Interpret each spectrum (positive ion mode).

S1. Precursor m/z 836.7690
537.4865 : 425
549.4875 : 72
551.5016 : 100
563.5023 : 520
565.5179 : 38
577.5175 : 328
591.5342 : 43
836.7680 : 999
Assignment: Level 3: TG 49:1 | C52H98O6 | [M+NH4]+. Only the total of carbons and double bonds is known. RT 10.5 min.

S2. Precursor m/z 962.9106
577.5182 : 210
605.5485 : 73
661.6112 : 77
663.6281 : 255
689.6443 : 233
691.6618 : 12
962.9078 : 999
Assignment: Main product ions: 689.6443 C45H85O4+, 663.6281 C43H83O4+. triacylglycerol; TG 58:1; C61H116O6; [M+NH4]+. RT 11.6 min.

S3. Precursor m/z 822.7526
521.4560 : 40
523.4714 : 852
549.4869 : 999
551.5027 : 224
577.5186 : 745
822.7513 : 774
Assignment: triacylglycerol; TG 48:1; C51H96O6; [M+NH4]+. Only the total of carbons and double bonds is known. RT 10.4 min.

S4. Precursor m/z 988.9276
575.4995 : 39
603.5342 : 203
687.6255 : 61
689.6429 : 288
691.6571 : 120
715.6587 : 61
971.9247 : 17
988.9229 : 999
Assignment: Level 3: TG 60:2 | C63H118O6 | [M+NH4]+. Only the total of carbons and double bonds is known. RT 11.7 min.

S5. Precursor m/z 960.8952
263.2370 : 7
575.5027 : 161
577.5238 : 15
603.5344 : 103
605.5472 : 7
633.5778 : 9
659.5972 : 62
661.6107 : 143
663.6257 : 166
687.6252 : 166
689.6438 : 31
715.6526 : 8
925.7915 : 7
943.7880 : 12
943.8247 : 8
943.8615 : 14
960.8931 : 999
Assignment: triacylglycerol; TG 58:2; C61H114O6; [M+NH4]+. RT 11.4 min.

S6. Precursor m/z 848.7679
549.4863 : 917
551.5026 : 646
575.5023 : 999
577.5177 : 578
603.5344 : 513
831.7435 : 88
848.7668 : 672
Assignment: Main product ions: 575.5023 C37H67O4+, 551.5026 C35H67O4+, 549.4863 C35H65O4+. triacylglycerol; TG 50:2; C53H98O6; [M+NH4]+. Only the total of carbons and double bonds is known. RT 10.4 min.

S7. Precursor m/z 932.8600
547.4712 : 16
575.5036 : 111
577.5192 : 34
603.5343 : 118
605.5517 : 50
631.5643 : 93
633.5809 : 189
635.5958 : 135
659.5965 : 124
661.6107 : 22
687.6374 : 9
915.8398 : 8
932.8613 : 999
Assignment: Level 3: TG 56:2 | C59H110O6 | [M+NH4]+. Only the total of carbons and double bonds is known. RT 11.2 min.

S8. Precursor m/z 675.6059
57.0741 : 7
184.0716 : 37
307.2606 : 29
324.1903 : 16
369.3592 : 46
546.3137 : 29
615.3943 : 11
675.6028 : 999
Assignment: No annotation. RT 11.4 min.

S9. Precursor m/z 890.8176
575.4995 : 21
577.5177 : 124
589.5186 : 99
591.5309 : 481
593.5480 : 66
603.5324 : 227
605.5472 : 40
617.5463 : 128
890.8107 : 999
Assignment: Fragments: 603.5324 C39H71O4+, 589.5186 C38H69O4+, 577.5177 C37H69O4+. [M+NH4]+ of TG 53:2, C56H104O6 (rule-based lipid annotation). RT 10.8 min.

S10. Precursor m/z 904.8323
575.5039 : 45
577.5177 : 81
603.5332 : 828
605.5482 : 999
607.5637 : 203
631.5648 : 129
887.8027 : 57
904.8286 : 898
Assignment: Peaks explained: 887.8027 C57H107O6+, 631.5648 C41H75O4+, 607.5637 C39H75O4+, 605.5482 C39H73O4+, 603.5332 C39H71O4+, 577.5177 C37H69O4+. [M+NH4]+ of TG 54:2, C57H106O6 (rule-based lipid annotation). Only the total of carbons and double bonds is known. RT 10.9 min.

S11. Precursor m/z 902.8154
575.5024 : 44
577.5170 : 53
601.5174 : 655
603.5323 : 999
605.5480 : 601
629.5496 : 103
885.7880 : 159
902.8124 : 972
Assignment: Level 3: TG 54:3 | C57H104O6 | [M+NH4]+. Only the total of carbons and double bonds is known. RT 10.7 min.

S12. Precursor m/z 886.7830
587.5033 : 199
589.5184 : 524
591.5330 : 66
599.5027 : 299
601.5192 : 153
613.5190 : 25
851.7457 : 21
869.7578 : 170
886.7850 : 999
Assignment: Peaks explained: 599.5027 C39H67O4+, 589.5184 C38H69O4+, 587.5033 C38H67O4+. [M+NH4]+ of TG 53:4, C56H100O6 (rule-based lipid annotation). Only the total of carbons and double bonds is known. RT 10.4 min.

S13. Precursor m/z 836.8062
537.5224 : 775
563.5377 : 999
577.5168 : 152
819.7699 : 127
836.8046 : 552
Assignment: Fragments: 563.5377 C37H71O3+, 537.5224 C35H69O3+. Ion formula probably C53H106NO5+. RT 11.0 min.

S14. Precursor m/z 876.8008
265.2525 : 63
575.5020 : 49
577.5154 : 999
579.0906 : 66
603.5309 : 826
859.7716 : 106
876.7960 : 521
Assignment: Assigned ions: 859.7716 C55H103O6+, 603.5309 C39H71O4+, 577.5154 C37H69O4+, 265.2525 C18H33O+. [M+NH4]+ of TG 52:2, C55H102O6 (rule-based lipid annotation). Sum composition; the individual chains are not resolved. RT 10.6 min.

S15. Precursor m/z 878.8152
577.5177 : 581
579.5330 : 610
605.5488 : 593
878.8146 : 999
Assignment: triacylglycerol; TG 52:1; C55H104O6; [M+NH4]+. RT 10.9 min.

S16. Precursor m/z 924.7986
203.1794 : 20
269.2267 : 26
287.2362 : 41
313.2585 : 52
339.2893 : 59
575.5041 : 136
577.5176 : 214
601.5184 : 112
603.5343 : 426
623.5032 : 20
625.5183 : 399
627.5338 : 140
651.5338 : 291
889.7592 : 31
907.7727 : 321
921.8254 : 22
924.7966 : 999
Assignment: triacylglycerol; TG 56:6; C59H102O6; [M+NH4]+. Only the total of carbons and double bonds is known. RT 10.4 min.

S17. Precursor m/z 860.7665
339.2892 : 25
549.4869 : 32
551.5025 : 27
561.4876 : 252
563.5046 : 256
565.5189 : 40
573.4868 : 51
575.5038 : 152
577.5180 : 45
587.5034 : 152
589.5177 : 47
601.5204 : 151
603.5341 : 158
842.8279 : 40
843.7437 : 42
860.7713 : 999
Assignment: Fragments: 603.5341 C39H71O4+, 587.5034 C38H67O4+, 563.5046 C36H67O4+, 561.4876 C36H65O4+. Level 3: TG 51:3 | C54H98O6 | [M+NH4]+. RT 10.4 min.

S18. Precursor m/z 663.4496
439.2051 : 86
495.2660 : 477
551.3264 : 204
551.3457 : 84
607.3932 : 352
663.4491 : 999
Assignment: Tris(2,4-di-tert-butylphenyl)phosphate, CC(C)(C)c1ccc(OP(=O)(Oc2ccc(C(C)(C)C)cc2C(C)(C)C)Oc2ccc(C(C)(C)C)cc2C(C)(C)C)c(C(C)(C)C)c1 or a close isomer (C42H63O4P, [M+H]+). Likely class: Organic phosphoric acids and derivatives. RT 17.6 min.
Structure candidates for C42H63O4P [M+H]+, most likely first: 47% Tris(2,4-di-tert-butylphenyl)phosphate, CC(C)(C)c1ccc(OP(=O)(Oc2ccc(C(C)(C)C)cc2C(C)(C)C)Oc2ccc(C(C)(C)C)cc2C(C)(C)C)c(C(C)(C)C)c1 | 53% other

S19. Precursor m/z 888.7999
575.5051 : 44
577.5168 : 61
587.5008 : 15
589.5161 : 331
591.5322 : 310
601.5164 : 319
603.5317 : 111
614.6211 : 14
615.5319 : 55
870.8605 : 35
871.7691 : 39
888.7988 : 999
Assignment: Assigned ions: 601.5164 C39H69O4+, 591.5322 C38H71O4+, 589.5161 C38H69O4+. triacylglycerol; TG 53:3; C56H102O6; [M+NH4]+. RT 10.6 min.

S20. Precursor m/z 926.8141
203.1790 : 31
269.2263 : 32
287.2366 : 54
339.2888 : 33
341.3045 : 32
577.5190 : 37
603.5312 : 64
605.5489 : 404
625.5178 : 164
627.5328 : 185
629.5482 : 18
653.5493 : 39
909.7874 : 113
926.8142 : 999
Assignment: Peaks explained: 627.5328 C41H71O4+, 625.5178 C41H69O4+, 605.5489 C39H73O4+. Level 3: TG 56:5 | C59H104O6 | [M+NH4]+. Sum composition; the individual chains are not resolved. RT 10.6 min.

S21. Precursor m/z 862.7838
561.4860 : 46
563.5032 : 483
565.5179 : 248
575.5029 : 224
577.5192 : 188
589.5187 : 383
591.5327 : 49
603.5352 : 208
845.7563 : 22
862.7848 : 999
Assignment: Main product ions: 589.5187 C38H69O4+, 565.5179 C36H69O4+, 563.5032 C36H67O4+. [M+NH4]+ of TG 51:2, C54H100O6 (rule-based lipid annotation). RT 10.6 min.

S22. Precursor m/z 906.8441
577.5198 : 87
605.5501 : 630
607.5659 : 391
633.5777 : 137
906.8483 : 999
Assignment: Level 3: TG 54:1 | C57H108O6 | [M+NH4]+. RT 11.1 min.

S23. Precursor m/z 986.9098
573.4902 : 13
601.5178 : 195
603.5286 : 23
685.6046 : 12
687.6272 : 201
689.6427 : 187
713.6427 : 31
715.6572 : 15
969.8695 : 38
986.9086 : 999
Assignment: Lipid: TG 60:3 (C63H116O6, [M+NH4]+). Sum composition; the individual chains are not resolved. RT 11.5 min.

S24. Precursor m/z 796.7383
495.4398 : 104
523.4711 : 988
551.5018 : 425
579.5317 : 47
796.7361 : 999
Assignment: Fragments: 579.5317 C37H71O4+, 551.5018 C35H67O4+, 523.4711 C33H63O4+, 495.4398 C31H59O4+. triacylglycerol; TG 46:0; C49H94O6; [M+NH4]+. Only the total of carbons and double bonds is known. RT 10.4 min.

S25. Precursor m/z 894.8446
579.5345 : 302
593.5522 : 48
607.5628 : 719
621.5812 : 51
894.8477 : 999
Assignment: [M+NH4]+ of TG 53:0, C56H108O6 (rule-based lipid annotation). RT 11.2 min.

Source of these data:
Source: Homo sapiens
Clinical group: metabolic syndrome
Time: visit 4
Material: plasma
Title: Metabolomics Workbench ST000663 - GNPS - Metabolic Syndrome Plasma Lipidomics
